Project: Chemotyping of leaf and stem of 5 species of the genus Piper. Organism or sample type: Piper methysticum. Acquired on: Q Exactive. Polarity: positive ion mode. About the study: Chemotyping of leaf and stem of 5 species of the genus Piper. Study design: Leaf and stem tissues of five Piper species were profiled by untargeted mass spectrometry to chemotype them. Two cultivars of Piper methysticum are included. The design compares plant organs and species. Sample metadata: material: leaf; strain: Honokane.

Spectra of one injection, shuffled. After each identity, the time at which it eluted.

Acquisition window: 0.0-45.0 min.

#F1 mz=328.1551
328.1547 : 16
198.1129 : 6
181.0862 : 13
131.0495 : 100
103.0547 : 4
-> Ion formula C19H22NO4+; adduct and structure open. Class: Cinnamic acids and derivatives. Confidence 1.00. Observed at 938 s.
Fragment ions: m/z 103.0547 C8H7+; m/z 131.0495 C9H7O+; m/z 181.0862 C10H13O3+; m/z 198.1129 C10H16NO3+; m/z 328.1547 C19H22NO4+ (precursor)

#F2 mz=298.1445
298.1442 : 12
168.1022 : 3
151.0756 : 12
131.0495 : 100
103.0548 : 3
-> Ion formula C18H20NO3+; adduct and structure open. Confidence 1.00. Observed at 962 s.
Fragment ions: m/z 131.0495 C9H7O+; m/z 151.0756 C9H11O2+; m/z 298.1442 C18H20NO3+ (precursor)

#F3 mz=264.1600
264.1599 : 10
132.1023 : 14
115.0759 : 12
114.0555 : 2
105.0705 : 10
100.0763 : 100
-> Likely formula C15H21NO3 ([M+H]+, ion C15H22NO3+). Confidence 0.97. Observed at 959 s.
Fragment ions: m/z 100.0763 C5H10NO+; m/z 105.0705 C8H9+; m/z 115.0759 C6H11O2+; m/z 132.1023 C6H14NO2+; m/z 264.1599 C15H22NO3+ (precursor)

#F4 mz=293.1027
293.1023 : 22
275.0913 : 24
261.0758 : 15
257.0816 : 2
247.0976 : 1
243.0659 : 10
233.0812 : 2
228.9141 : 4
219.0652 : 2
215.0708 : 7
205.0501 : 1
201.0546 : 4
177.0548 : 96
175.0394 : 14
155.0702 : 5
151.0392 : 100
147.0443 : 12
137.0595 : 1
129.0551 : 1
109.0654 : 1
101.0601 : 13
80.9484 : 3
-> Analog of 7,8-dihydromethysticin (COC1=CC(=O)OC(CCc2ccc3c(c2)OCO3)C1); mass difference +15.9949, +O. That gives C15H16O6 ([M+H]+). Most simply an extra oxygen (hydroxylated or oxidized form), position undetermined. The link is tentative. Observed at 972 s.
Fragment ions: m/z 109.0654 C7H9O+; m/z 137.0595 C8H9O2+; m/z 147.0443 C9H7O2+; m/z 151.0392 C8H7O3+; m/z 175.0394 C10H7O3+; m/z 177.0548 C10H9O3+; m/z 201.0546 C12H9O3+; m/z 243.0659 C14H11O4+; m/z 261.0758 C14H13O5+; m/z 275.0913 C15H15O5+; m/z 293.1023 C15H17O6+ (precursor)

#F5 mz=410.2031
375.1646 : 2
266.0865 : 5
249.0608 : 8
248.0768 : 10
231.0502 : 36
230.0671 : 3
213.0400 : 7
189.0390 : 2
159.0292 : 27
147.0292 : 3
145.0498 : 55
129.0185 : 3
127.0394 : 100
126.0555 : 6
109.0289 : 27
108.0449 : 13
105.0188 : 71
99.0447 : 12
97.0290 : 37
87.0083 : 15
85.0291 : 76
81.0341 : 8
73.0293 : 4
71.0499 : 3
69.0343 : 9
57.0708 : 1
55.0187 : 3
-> Likely formula C17H28O10 ([M+NH4]+, ion C17H32NO10+). Confidence 0.91. Observed at 936 s.
Fragment ions: m/z 69.0343 C4H5O+; m/z 81.0341 C5H5O+; m/z 85.0291 C4H5O2+; m/z 87.0083 C3H3O3+; m/z 97.0290 C5H5O2+; m/z 99.0447 C5H7O2+; m/z 105.0188 C3H5O4+; m/z 109.0289 C6H5O2+; m/z 127.0394 C6H7O3+; m/z 145.0498 C6H9O4+; m/z 159.0292 C6H7O5+; m/z 213.0400 C9H9O6+; m/z 248.0768 C9H14NO7+; m/z 249.0608 C9H13O8+; m/z 266.0865 C9H16NO8+
Structure candidates for C17H28O10 [M+NH4]+, most likely first: CCCCCCCC(=O)OC1OC(COC(=O)CC(=O)O)C(O)C(O)C1O (in silico), p=0.19; other, p=0.81

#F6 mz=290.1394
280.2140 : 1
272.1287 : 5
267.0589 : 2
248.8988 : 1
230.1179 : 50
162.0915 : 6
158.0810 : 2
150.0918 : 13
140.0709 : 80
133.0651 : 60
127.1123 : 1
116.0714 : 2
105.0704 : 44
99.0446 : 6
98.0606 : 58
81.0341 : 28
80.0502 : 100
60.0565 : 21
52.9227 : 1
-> Ion formula C16H20NO4+; adduct and structure open. Confidence 1.00. Observed at 953 s.
Fragment ions: m/z 80.0502 C5H6N+; m/z 81.0341 C5H5O+; m/z 98.0606 C5H8NO+; m/z 99.0446 C5H7O2+; m/z 105.0704 C8H9+; m/z 133.0651 C9H9O+; m/z 140.0709 C7H10NO2+; m/z 150.0918 C9H12NO+; m/z 162.0915 C10H12NO+; m/z 230.1179 C14H16NO2+; m/z 272.1287 C16H18NO3+

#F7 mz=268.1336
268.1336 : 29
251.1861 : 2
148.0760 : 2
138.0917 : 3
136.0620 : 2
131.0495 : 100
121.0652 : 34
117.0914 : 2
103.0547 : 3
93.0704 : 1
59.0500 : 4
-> Ion formula C17H18NO2+; adduct and structure open. Class: Cinnamic acids and derivatives. Confidence 1.00. Observed at 942 s.
Fragment ions: m/z 121.0652 C8H9O+; m/z 131.0495 C9H7O+; m/z 268.1336 C17H18NO2+ (precursor)

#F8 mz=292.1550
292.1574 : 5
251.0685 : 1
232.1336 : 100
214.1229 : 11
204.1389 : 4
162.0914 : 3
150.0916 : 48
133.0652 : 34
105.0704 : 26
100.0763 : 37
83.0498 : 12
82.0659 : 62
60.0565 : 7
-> Ion formula C16H22NO4+; adduct and structure open. Confidence 0.99. Observed at 981 s.
Fragment ions: m/z 82.0659 C5H8N+; m/z 83.0498 C5H7O+; m/z 100.0763 C5H10NO+; m/z 105.0704 C8H9+; m/z 133.0652 C9H9O+; m/z 150.0916 C9H12NO+; m/z 204.1389 C13H18NO+; m/z 214.1229 C14H16NO+; m/z 232.1336 C14H18NO2+; m/z 292.1574 C16H22NO4+ (precursor)
